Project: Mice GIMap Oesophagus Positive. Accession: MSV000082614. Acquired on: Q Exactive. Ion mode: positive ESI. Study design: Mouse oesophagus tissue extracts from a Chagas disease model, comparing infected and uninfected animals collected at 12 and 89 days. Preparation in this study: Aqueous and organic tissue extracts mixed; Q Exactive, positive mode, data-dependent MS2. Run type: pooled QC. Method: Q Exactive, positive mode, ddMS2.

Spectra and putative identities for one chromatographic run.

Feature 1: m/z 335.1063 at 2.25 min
strong (>30%): 335.106 [precursor]
medium (5-30%): 81.045 [C4H5N2+] 91.054 [C7H7+] 114.037 [C5H8NS+] 128.053 [C6H10NS+] 159.092 [C10H11N2+ (C6H8O4S lost)] 160.043 [C6H10NO2S+ (C10H9NO2 lost)] 176.070 [C10H10NO2+ (C6H9NO2S lost)] 289.100 [C15H17N2O2S+ (CH2O2 lost)]
weak (<5%): 100.039 [C4H6NO2+]
ID: Level 3: C16H18N2O4S | [M+H]+ | Penicillin G or isomer | CC1(C)SC2C(NC(=O)Cc3ccccc3)C(=O)N2C1C(=O)O. Class: Carboxylic acids and derivatives.

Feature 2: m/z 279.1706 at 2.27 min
strong (>30%): 86.096 [C5H12N+ (C10H11NO3 lost)]
medium (5-30%): 69.070 [C5H9+] 120.081 [C8H10N+ (C7H13NO3 lost)] 149.023 [C8H5O3+ (C7H18N2 lost)] 166.086 [C9H12NO2+ (C6H11NO lost)] 279.170 [precursor]
weak (<5%): 70.065
ID: Likely formula C15H22N2O3 ([M+H]+, ion C15H23N2O3+). Class: Carboxylic acids and derivatives.
Structure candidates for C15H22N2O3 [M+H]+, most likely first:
H-Ile-Phe, CCC(C)C(N)C(=O)NC(Cc1ccccc1)C(=O)O (17%)
H-Leu-Phe-OH, CC(C)CC(N)C(=O)NC(Cc1ccccc1)C(=O)O (6%)
none of these (77%)

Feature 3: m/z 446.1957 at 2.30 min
strong (>30%): 76.022 [C2H6NS+] 83.049 [C5H7O+] 84.044 [C4H6NO+] 86.096 [C5H12N+] 139.112 [C9H15O+] 162.022 [C5H8NO3S+] 179.049 308.091 [C10H18N3O6S+ (C9H14O lost)]
medium (5-30%): 72.081 [C4H10N+] 116.016 [C4H6NOS+]
ID: Tentative composition C19H32N3O7S+. Class: Carboxylic acids and derivatives.
Structure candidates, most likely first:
CCCCCCC=CC(=O)NC(CCC(=O)NC(CS)C(=O)NCC(=O)O)C(=O)O as [M+H]+ (15%)
CCCCC=CC(CC=O)SCC(NC(=O)CCC(N)C(=O)O)C(=O)NCC(=O)O as [M+H]+ (11%)
GSHNA, CCCCCC1OC(O)CC1SCC(NC(=O)CCC(N)C(=O)O)C(=O)NCC(=O)O as [M+H-H2O]+ (5%)
4-hydroxynonenal glutathione, CCCCCC(O)C(CC=O)SCC(NC(=O)CCC(N)C(=O)O)C(=O)NCC(=O)O as [M+H-H2O]+ (4%)
none of these (65%)

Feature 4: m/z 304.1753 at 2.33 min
strong (>30%): 85.028 [C4H5O2+] 113.060 [C6H9O2+ (C8H17NO4 lost)]
medium (5-30%): 60.081 [C3H10N+] 69.034 [C4H5O+]
weak (<5%): 55.055 83.085 97.101 103.039 125.096 145.050 [C6H9O4+ (C8H17NO2 lost)]
ID: [M+H]+ of CAR 7:1;O2, C14H25NO6 (rule-based lipid annotation). The places of the oxygens and of any double bond are not determined.

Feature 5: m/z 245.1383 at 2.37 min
strong (>30%): 55.055 [C4H7+ (C8H14O5 lost)] 97.101 [C7H13+ (C5H8O5 lost)] 125.096 [C8H13O+ (C4H8O4 lost)] 171.102 [C9H15O3+ (C3H6O2 lost)] 189.112 [C9H17O4+ (C3H4O lost)] 245.138 [precursor]
medium (5-30%): 57.034 [C3H5O+ (C9H16O4 lost)] 83.086 [C6H11+ (C6H10O5 lost)] 107.086 [C8H11+ (C4H10O5 lost)] 227.128 [C12H19O4+ (H2O lost)]
ID: Level 4: C12H20O5 | [M+H]+.

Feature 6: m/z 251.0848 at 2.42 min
strong (>30%): 236.061 [C11H12N2O2S+•] 251.085 [precursor]
medium (5-30%): 157.076 [C10H9N2+ (C2H6O2S lost)] 171.091 [C11H11N2+ (CH4O2S lost)] 172.099 [C11H12N2+•]
weak (<5%): 145.089 170.096 [C12H12N+ (*c1cccc2c(N(C)C)cccc12)] 171.104
ID: Level 2: Dansylamide | C12H14N2O2S | [M+H]+ | CN(C)c1cccc2c(S(N)(=O)=O)cccc12

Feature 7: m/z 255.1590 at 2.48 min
strong (>30%): 71.049 [C4H7O+ (C10H16O3 lost)] 85.028 [C4H5O2+ (C10H18O2 lost)] 255.158 [precursor]
medium (5-30%): 67.054 [C5H7+ (C9H16O4 lost)] 79.054 [C6H7+ (C8H16O4 lost)] 93.070 [C7H9+ (C7H14O4 lost)] 95.086 [C7H11+ (C7H12O4 lost)] 135.117 [C10H15+ (C4H8O4 lost)] 153.127 [C10H17O+ (C4H6O3 lost)] 195.138 [C12H19O2+ (C2H4O2 lost)]
ID: Ion formula C14H23O4+; adduct and structure open.

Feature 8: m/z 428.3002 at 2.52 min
strong (>30%): 276.232 [C18H30NO+ (C5H12O5 lost)] 368.279 [C21H38NO4+ (C2H4O2 lost)] 410.290 [C23H40NO5+ (H2O lost)]
medium (5-30%): 67.054 [C5H7+] 79.054 [C6H7+] 81.070 [C6H9+] 93.070 [C7H9+] 105.070 [C8H9+] 259.205 294.243 [C18H32NO2+ (C5H10O4 lost)]
ID: Ion formula C23H42NO6+; adduct and structure open.

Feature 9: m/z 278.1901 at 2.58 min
strong (>30%): 91.054 [C7H7+ benzyl/tropylium] 105.070 [C8H9+ (C12H15N lost)] 278.191 [precursor]
medium (5-30%): 84.081 [C5H10N+ (C15H14 lost)] 117.070 [C9H9+ (C11H15N lost)] 155.085 [C12H11+ (C8H13N lost)] 191.085 [C15H11+ (C5H13N lost)] 218.109 [C17H14+•] 232.170 233.132 [C18H17+ (C2H7N lost)]
ID: Amitriptyline, C20H23N, [M+H]+, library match (level 2). SMILES CN(C)CCC=C1c2ccccc2CCc2ccccc21. Compound class: Benzenoids > Dibenzocycloheptenes.

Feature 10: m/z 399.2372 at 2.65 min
strong (>30%): 67.054 [C5H7+] 79.054 [C6H7+] 81.070 [C6H9+] 91.054 [C7H7+] 93.070 [C7H9+] 109.065 [C7H9O+] 289.180 [C18H25O3+ (C3H10O4 lost)] 363.216 [C21H31O5+ (2 H2O lost)] 381.229
medium (5-30%): 55.055 [C4H7+]
ID: Ion formula C21H35O7+; adduct and structure open.

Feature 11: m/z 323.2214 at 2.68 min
strong (>30%): 67.054 [C5H7+] 79.054 [C6H7+] 81.070 [C6H9+] 93.070 [C7H9+] 95.086 [C7H11+] 107.086 [C8H11+] 273.185 [C18H25O2+ (CH6O2 lost)] 291.195 [C18H27O3+ (CH4O lost)] 305.211 [C19H29O3+ (H2O lost)] 323.222 [precursor]
ID: Ion formula C19H31O4+; adduct and structure open.

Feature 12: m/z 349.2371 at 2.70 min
strong (>30%): 67.054 [C5H7+] 79.054 [C6H7+] 81.070 [C6H9+] 91.054 [C7H7+] 93.070 [C7H9+] 105.070 [C8H9+] 107.086 [C8H11+] 145.101 [C11H13+] 275.200 [C18H27O2+ (C3H6O2 lost)] 349.237 [precursor]
ID: Ion formula C21H33O4+; adduct and structure open.
Structure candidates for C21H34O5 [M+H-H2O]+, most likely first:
CCC=CCC1C(=O)C=CC1CCCCCCCC(=O)OCC(O)CO (38%)
none of these (62%)

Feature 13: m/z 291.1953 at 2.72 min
strong (>30%): 81.070 [C6H9+] 91.054 [C7H7+] 273.185 [C18H25O2+ (H2O lost)] 291.195 [precursor]
medium (5-30%): 67.054 [C5H7+] 79.054 [C6H7+] 93.070 [C7H9+ (C11H18O3 lost)] 105.070 [C8H9+ (C10H18O3 lost)] 119.086 [C9H11+ (C9H16O3 lost)] 135.080 [C9H11O+ (C9H16O2 lost)]
ID: Ion formula C18H27O3+; adduct and structure open. Possibly formed in the source.

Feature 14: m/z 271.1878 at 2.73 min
strong (>30%): 271.189 [precursor]
medium (5-30%): 55.055 [C4H7+] 67.054 [C5H7+] 81.070 [C6H9+ (C7H19NaO4 lost)] 83.086 [C6H11+ (C7H17NaO4 lost)] 91.054 [C7H7+ (C6H21NaO4 lost)] 93.070 [C7H9+ (C6H19NaO4 lost)] 95.086 [C7H11+ (C6H17NaO4 lost)] 159.080
weak (<5%): 69.070 [C5H9+]
ID: Likely formula C13H28O4 ([M+Na]+, ion C13H28NaO4+). Class: Organooxygen compounds. Another ion of the same compound would help confirm this.

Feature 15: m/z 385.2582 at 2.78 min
strong (>30%): 55.018 [C3H3O+] 55.055 [C4H7+] 57.034 [C3H5O+] 67.054 [C5H7+] 71.086 [C5H11+] 79.054 [C6H7+] 81.070 [C6H9+] 93.070 [C7H9+] 275.201 [C18H27O2+ (C3H10O4 lost)] 385.258 [precursor]
ID: Ion formula C21H37O6+; adduct and structure open.

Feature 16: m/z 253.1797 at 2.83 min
strong (>30%): 67.054 [C5H7+ (C10H18O3 lost)] 79.054 [C6H7+ (C9H18O3 lost)] 81.070 [C6H9+ (C9H16O3 lost)] 95.086 [C7H11+ (C8H14O3 lost)] 109.065 [C7H9O+ (C8H16O2 lost)] 235.169 [C15H23O2+ (H2O lost)]
medium (5-30%): 91.054 [C7H7+ (C8H18O3 lost)] 93.070 [C7H9+ (C8H16O3 lost)] 107.086 [C8H11+ (C7H14O3 lost)] 212.108
ID: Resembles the [M+H]+ spectrum of FA 18:3;O (m/z 295.2268); the precursor differs by -C3H6. That gives C15H24O3 ([M+H]+). The scaffold is a hypothesis.

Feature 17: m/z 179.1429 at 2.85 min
strong (>30%): 67.054 [C5H7+ (C7H12O lost)] 79.054 [C6H7+ (C6H12O lost)] 81.070 [C6H9+ (C6H10O lost)] 91.054 [C7H7+ (C5H12O lost)] 93.070 [C7H9+ (C5H10O lost)] 95.086 [C7H11+ (C5H8O lost)] 105.070 [C8H9+ (C4H10O lost)] 119.086 [C9H11+ (C3H8O lost)] 161.132 [C12H17+ (H2O lost)] 179.143 [precursor]
ID: Ion formula C12H19O+; adduct and structure open.

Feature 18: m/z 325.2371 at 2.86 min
strong (>30%): 55.018 [C3H3O+] 55.055 [C4H7+] 67.054 [C5H7+] 69.070 [C5H9+] 71.086 [C5H11+] 79.054 [C6H7+] 81.070 [C6H9+] 93.070 [C7H9+] 95.086 [C7H11+] 109.101 [C8H13+]
ID: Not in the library, but it fragments like Sterebin A (CC(=O)C=CC1C(C)(O)C(O)C(O)C2C(C)(C)CCCC21C) offset by +14.0157 = +CH2. Formula C19H32O4, [M+H]+. The scaffold is a hypothesis.

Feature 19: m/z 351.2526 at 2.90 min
strong (>30%): 67.054 [C5H7+] 71.086 [C5H11+] 79.054 [C6H7+] 81.070 [C6H9+] 91.054 [C7H7+] 93.070 [C7H9+] 95.086 [C7H11+] 179.143 [C12H19O+ (C9H16O3 lost)] 277.216 [C18H29O2+ (C3H6O2 lost)] 351.253 [precursor]
ID: Ion formula C21H35O4+; adduct and structure open.

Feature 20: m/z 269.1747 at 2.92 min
strong (>30%): 67.054 [C5H7+] 79.054 [C6H7+ (C9H18O4 lost)] 81.070 [C6H9+ (C9H16O4 lost)] 93.070 [C7H9+ (C8H16O4 lost)] 95.086 [C7H11+ (C8H14O4 lost)] 107.085 [C8H11+ (C7H14O4 lost)] 149.132 [C11H17+ (C4H8O4 lost)] 155.107 [C9H15O2+ (C6H10O2 lost)] 269.175 [precursor]
medium (5-30%): 69.070 [C5H9+]
ID: Level 3: related to the [M+H-H2O]+ ion of Dodecanedioic acid, O=C(O)CCCCCCCCCCC(=O)O, with +C3H4O (+56.0262 Da). That gives C15H25O4+. Treat the relationship as a lead only.

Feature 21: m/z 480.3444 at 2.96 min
strong (>30%): 86.096 [C5H12N+] 104.107 [C5H14NO+] 125.000 [C2H6O4P+] 184.073 [C5H15NO4P+] 480.345 [precursor]
medium (5-30%): 60.081 [C3H10N+] 71.073 98.984 [H4O4P+] 181.026 [C5H10O5P+] 339.289 [C21H39O3+ (C3H12NO3P lost)]
ID: Ion formula C24H51NO6P+; adduct and structure open. Class: Glycerophospholipids.

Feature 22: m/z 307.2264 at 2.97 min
strong (>30%): 67.054 [C5H7+] 79.054 [C6H7+] 81.070 [C6H9+] 91.054 [C7H7+] 93.070 [C7H9+] 95.086 [C7H11+] 105.070 [C8H9+] 107.086 [C8H11+] 275.201 [C18H27O2+ (CH4O lost)] 307.227 [precursor]
ID: Ion formula C19H31O3+; adduct and structure open.

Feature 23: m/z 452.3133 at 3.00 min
strong (>30%): 280.300 [C19H38N+ (C3H9O6P lost)] 298.310 [C19H40NO+ (C3H7O5P lost)] 434.303 [C22H45NO5P+ (H2O lost)] 452.315 [precursor]
medium (5-30%): 55.054 [C4H7+] 69.069 [C5H9+] 84.080 [C5H10N+] 85.028 [C4H5O2+] 155.010 [C3H8O5P+] 311.258 [C19H35O3+ (C3H12NO3P lost)]
ID: [M+H]+ of LPE O-17:1, C22H46NO6P.

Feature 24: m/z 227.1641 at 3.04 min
strong (>30%): 67.054 [C5H7+ (C8H16O3 lost)] 69.070 [C5H9+ (C8H14O3 lost)] 79.054 [C6H7+ (C7H16O3 lost)] 81.070 [C6H9+ (C7H14O3 lost)] 93.070 [C7H9+ (C6H14O3 lost)] 95.086 [C7H11+ (C6H12O3 lost)] 107.086 [C8H11+ (C5H12O3 lost)] 149.133 [C11H17+ (C2H6O3 lost)] 159.117 [C12H15+ (CH8O3 lost)] 195.138 [C12H19O2+ (CH4O lost)]
ID: Ion formula C13H23O3+; adduct and structure open. Class: Fatty Acyls.

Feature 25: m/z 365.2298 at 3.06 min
strong (>30%): 365.230 [precursor]
medium (5-30%): 55.055 [C4H7+] 67.054 [C5H7+] 81.070 [C6H9+] 91.054 [C7H7+] 93.070 [C7H9+] 95.086 [C7H11+] 221.115 [C11H18NaO3+ (C8H16O2 lost)] 235.130 [C12H20NaO3+ (C7H14O2 lost)] 277.141 [C14H22NaO4+ (C5H12O lost)]
ID: Likely formula C19H34O5 ([M+Na]+, ion C19H34NaO5+).

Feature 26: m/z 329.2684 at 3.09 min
strong (>30%): 67.054 [C5H7+] 69.070 [C5H9+] 81.070 [C6H9+] 83.086 [C6H11+] 95.086 [C7H11+] 121.101 [C9H13+] 135.117 [C10H15+ (C9H22O4 lost)] 219.211 [C16H27+ (C3H10O4 lost)] 237.221 [C16H29O+ (C3H8O3 lost)] 311.258 [C19H35O3+ (H2O lost)]
ID: Likely formula C19H36O4 ([M+H]+, ion C19H37O4+).

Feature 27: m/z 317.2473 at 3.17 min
strong (>30%): 91.054 [C7H7+] 105.070 [C8H9+] 131.086 [C10H11+ (C11H22O2 lost)] 285.221 [C20H29O+ (CH4O lost)] 317.248 [precursor]
medium (5-30%): 67.054 [C5H7+] 81.070 [C6H9+] 117.070 [C9H9+] 119.086 [C9H11+ (C12H22O2 lost)] 145.101 [C11H13+ (C10H20O2 lost)]
ID: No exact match. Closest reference: 6-pentadeca-1,3,6,9-tetraenyloxan-2-one, CCCCCC=CCC=CCC=CC=CC1CCCC(=O)O1 ([M+H]+ 303.2319), shifted by +14.0157 (+CH2). Ion C21H33O2+, neutral C21H32O2. Reads as one more CH2 (methylated form or homolog).

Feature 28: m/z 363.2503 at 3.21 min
strong (>30%): 363.251 [precursor]
medium (5-30%): 55.055 [C4H7+] 57.070 [C4H9+] 67.054 [C5H7+] 69.070 [C5H9+] 81.070 [C6H9+] 93.070 [C7H9+] 95.086 [C7H11+] 112.028 157.101 [C12H13+]
ID: Ion formula C20H36NaO4+; adduct and structure open. Another ion of the same compound would help confirm this.

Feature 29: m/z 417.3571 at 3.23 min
strong (>30%): 55.055 [C4H7+] 57.034 [C3H5O+] 57.070 [C4H9+] 69.070 [C5H9+] 75.044 [C3H7O2+] 83.086 [C6H11+] 97.101 [C7H13+] 149.081 [C6H13O4+]
medium (5-30%): 81.070 [C6H9+] 131.070 [C6H11O3+]
ID: Likely formula C24H48O5 ([M+H]+, ion C24H49O5+). Class: Glycerolipids.
Structure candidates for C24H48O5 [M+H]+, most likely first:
CCCCCCCCC=CCCCCCCCCOCC(O)COCC(O)CO (44%)
CCCCCCCCC=CCCCCCCCCOC(CO)COCC(O)CO (12%)
none of these (44%)

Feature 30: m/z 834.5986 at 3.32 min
strong (>30%): 86.096 [C5H12N+] 184.073 [C5H15NO4P+]
medium (5-30%): 60.081 [C3H10N+] 71.073 125.000 [C2H6O4P+]
weak (<5%): 98.984 104.107 146.982
ID: [M+H]+ of PC 40:6, C48H84NO8P.

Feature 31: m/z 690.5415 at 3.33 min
strong (>30%): 184.073 [C5H15NO4P+]
medium (5-30%): 60.081 [C3H10N+] 86.096 [C5H12N+] 125.000 [C2H6O4P+]
weak (<5%): 71.073 98.984 104.107
ID: Level 3: PC O-30:1 | C38H76NO7P | [M+H]+.

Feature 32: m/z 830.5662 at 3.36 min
strong (>30%): 86.096 [C5H12N+] 184.073
medium (5-30%): 60.081 [C3H10N+] 71.073 125.000 146.982 [C2H5NaO4P+] 647.500
weak (<5%): 91.054 [C7H7+] 311.294 [C20H39O2+] 771.490
ID: Ion formula C46H82NNaO8P+; adduct and structure open. Class: Glycerophospholipids.

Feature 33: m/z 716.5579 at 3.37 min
strong (>30%): 86.096 [C5H12N+] 184.073 [C5H15NO4P+]
medium (5-30%): 60.081 [C3H10N+] 125.000 [C2H6O4P+]
weak (<5%): 71.073 98.984
ID: Lipid: PC O-32:2 (C40H78NO7P, [M+H]+).

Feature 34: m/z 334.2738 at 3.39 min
strong (>30%): 334.275 [precursor]
medium (5-30%): 67.054 [C5H7+] 69.070 [C5H9+] 81.070 [C6H9+] 93.070 [C7H9+] 94.065 [C6H8N+] 95.086 [C7H11+] 108.081 [C7H10N+] 109.101 [C8H13+] 136.112 [C9H14N+ (C12H22O2 lost)]
ID: Ion formula C21H36NO2+; adduct and structure open.

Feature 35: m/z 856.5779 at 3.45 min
strong (>30%): 86.096 [C5H12N+] 184.073
medium (5-30%): 60.081 [C3H10N+] 71.073 91.054 [C7H7+] 125.000 146.982 [C2H5NaO4P+] 673.516 797.507 [C45H75NaO8P+ (C3H9N lost)] 856.577 [precursor]
ID: Ion formula C48H84NNaO8P+; adduct and structure open.

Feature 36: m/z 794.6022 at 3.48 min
strong (>30%): 86.096 [C5H12N+] 184.073
medium (5-30%): 60.081 [C3H10N+] 69.070 [C5H9+] 71.073 125.000 146.982 [C2H5NaO4P+]
weak (<5%): 57.070 83.086 98.984
ID: Ion formula C44H86NNaO7P+; adduct and structure open. Class: Glycerophospholipids. Another ion of the same compound would help confirm this.

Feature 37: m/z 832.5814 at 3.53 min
strong (>30%): 86.096 [C5H12N+] 146.982 [C2H5NaO4P+] 184.073 649.516
medium (5-30%): 67.054 [C5H7+] 71.073 81.070 [C6H9+] 91.054 [C7H7+] 125.000 773.507 [C43H75NaO8P+ (C3H9N lost)]
ID: Tentative composition C46H84NNaO8P+. Class: Glycerophospholipids.

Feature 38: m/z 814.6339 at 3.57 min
strong (>30%): 86.096 [C5H12N+] 184.073 [C5H15NO4P+]
medium (5-30%): 60.081 [C3H10N+] 125.000 [C2H6O4P+]
weak (<5%): 71.073 98.984 104.107 185.077 186.078
ID: PC 38:2, C46H88NO8P, [M+H]+; phosphatidylcholine by its class-specific fragments. Only the total of carbons and double bonds is known.
